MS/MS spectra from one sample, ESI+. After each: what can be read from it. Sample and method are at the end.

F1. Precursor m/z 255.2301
strong (>30%): 81.0702 [C6H9+ (loss of C10H22O2)] 109.1030 125.0927 135.1183 137.1307 [C10H17+ (loss of C6H14O2)] 163.1463 219.2092 [C16H27+ (loss of 2 H2O)] 237.2204 [C16H29O+ (loss of H2O)] 238.2292 255.2301 [precursor]
medium (5-30%): 83.0863 [C6H11+ (loss of C10H20O2)] 93.0699 [C7H9+ (loss of C9H22O2)] 95.0843 [C7H11+ (loss of C9H20O2)] 97.0642 [C6H9O+ (loss of C10H22O)] 107.0867 [C8H11+ (loss of C8H20O2)] 108.0857 121.0991 [C9H13+ (loss of C7H18O2)] 129.0900 [C7H13O2+ (loss of C9H18)] 136.1193 139.1132 139.1483 [C10H19+ (loss of C6H12O2)] 149.1309 153.1281 [C10H17O+ (loss of C6H14O)] 157.1203 [C9H17O2+ (loss of C7H14)] 164.1515 171.1715 177.1607 181.1559
Annotation: The ion is C16H31O2+. (p = 0.98). Retention 5.2 min.

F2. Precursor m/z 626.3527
strong (>30%): 414.2967 [C26H40NO3+] 432.3072 [C26H42NO4+ (loss of C6H10O7)] 450.3210 [C26H44NO5+ (loss of C6H8O6)] 623.0383
medium (5-30%): 321.2572 [C24H33+] 325.1026 339.2672 [C24H35O+] 340.2780 357.2736 [C24H37O2+] 402.2980 [C25H40NO3+] 415.2864 433.3194 451.3292 559.0125 566.0904 622.0384 624.0337 624.3976
weak (<5%): 80.0584 295.2090 [C14H31O6+] 389.2194 459.1271 541.0076
Annotation: C32H52NO11+; most likely C32H51NO11 as [M+H]+. No structure assigned. Likely class: Steroids and steroid derivatives. (p = 0.96). Retention 3.4 min.
Structure candidates for C32H51NO11 [M+H]+, most likely first: 24% Glycochenodeoxycholic acid 3-glucuronide, CC(CCC(=O)NCC(=O)O)C1CCC2C3C(O)CC4CC(OC5OC(C(=O)O)C(O)C(O)C5O)CCC4(C)C3CCC12C | 5% CC(CCC(=O)NCC(=O)O)C1CCC2C3CCC4CC(OC5OC(C(=O)O)C(O)C(O)C5O)CCC4(C)C3CC(O)C12C (in silico) | 71% something else

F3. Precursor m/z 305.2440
strong (>30%): 305.2449 [precursor]
weak (<5%): 87.0436 [C4H7O2+] 97.1017 [C7H13+] 212.2340
Annotation: The ion is C18H34NaO2+. Another ion of the same compound would help confirm this. (p = 0.98). Retention 5.5 min.

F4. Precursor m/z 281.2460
strong (>30%): 83.0854 [C6H11+ (loss of C12H22O2)] 97.1010 [C7H13+ (loss of C11H20O2)] 111.1150 [C8H15+ (loss of C10H18O2)] 125.1329 [C9H17+ (loss of C9H16O2)] 263.2350 [C18H31O+ (loss of H2O)]
medium (5-30%): 81.0694 [C6H9+] 95.0863 [C7H11+ (loss of C11H22O2)] 111.0811 [C7H11O+ (loss of C11H22O)] 123.1156 [C9H15+ (loss of C9H18O2)] 135.1150 [C10H15+ (loss of C8H18O2)] 137.1321 [C10H17+ (loss of C8H16O2)] 139.1110 [C9H15O+ (loss of C9H18O)] 139.1512 142.1248 147.1149 [C11H15+ (loss of C7H18O2)] 149.1305 [C11H17+ (loss of C7H16O2)] 161.1297 163.1445 165.1609 175.1499 179.1419 [C12H19O+ (loss of C6H14O)] 179.1774 [C13H23+ (loss of C5H10O2)] 189.1633 193.1593 [C13H21O+ (loss of C5H12O)] 221.2207 245.2262 [C18H29+ (loss of 2 H2O)] 247.2390 265.2503
Annotation: The ion is C18H33O2+. (p = 1.00). Retention 5.3 min.

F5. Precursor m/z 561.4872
strong (>30%): 245.2236 [C18H29+] 263.2352 [C18H31O+] 559.3969 561.4891 [precursor]
medium (5-30%): 97.1015 [C7H13+] 109.1003 [C8H13+] 111.0818 111.1165 [C8H15+] 123.1157 [C9H15+] 125.1316 [C9H17+] 129.0802 137.0895 139.1494 153.1634 [C11H21+] 165.1263 [C11H17O+] 171.1389 [C10H19O2+] 176.1517 189.1653 197.1533 [C12H21O2+] 221.1874 [C15H25O+] 246.2281 264.2380 281.2487 [C18H33O2+] 340.2504 543.4868 544.4752 558.3871 559.5316
Annotation: The ion is C36H65O4+. (p = 1.00). Retention 5.3 min.

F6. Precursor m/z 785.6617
strong (>30%): 184.0717 [C5H15NO4P+]
medium (5-30%): 785.6604
Annotation: [M+H]+ of SM 40:2;O2, C45H89N2O6P. (p = 0.92). Retention 5.4 min.

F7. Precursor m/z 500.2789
strong (>30%): 359.2575 [C23H35O3+ (loss of C2H8NO4P)] 500.2769 [precursor]
medium (5-30%): 118.0733 131.0889 135.1145 [C10H15+] 141.0172 [C6H5O4+] 149.0966 [C10H13O+] 169.1042 183.1193 211.1315 [C12H19O3+] 219.1614 266.1644 267.2032 273.1138 285.2242 287.2322 288.3185 328.2622 [C22H34NO+ (loss of C3H9O6P)] 329.2606 360.2638 362.3215 371.8669 419.1656 456.2435 463.2448 475.2192 482.2747 483.2727
Annotation: LPE 20:5, C25H42NO7P, [M+H]+; lysophosphatidylethanolamine by its class-specific fragments. Retention 4.1 min.

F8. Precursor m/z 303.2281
strong (>30%): 303.2275 [precursor]
weak (<5%): 81.0695 [C6H9+] 123.1156 [C9H15+ (loss of C9H17NaO2)] 177.1600 235.9746 247.2420 288.8982
Annotation: The ion is C18H32NaO2+. Another ion of the same compound would help confirm this. (p = 0.95). Retention 5.3 min.

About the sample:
Species: Homo sapiens
Instrument: maXis
Dataset: DrugMetabolism
Tags: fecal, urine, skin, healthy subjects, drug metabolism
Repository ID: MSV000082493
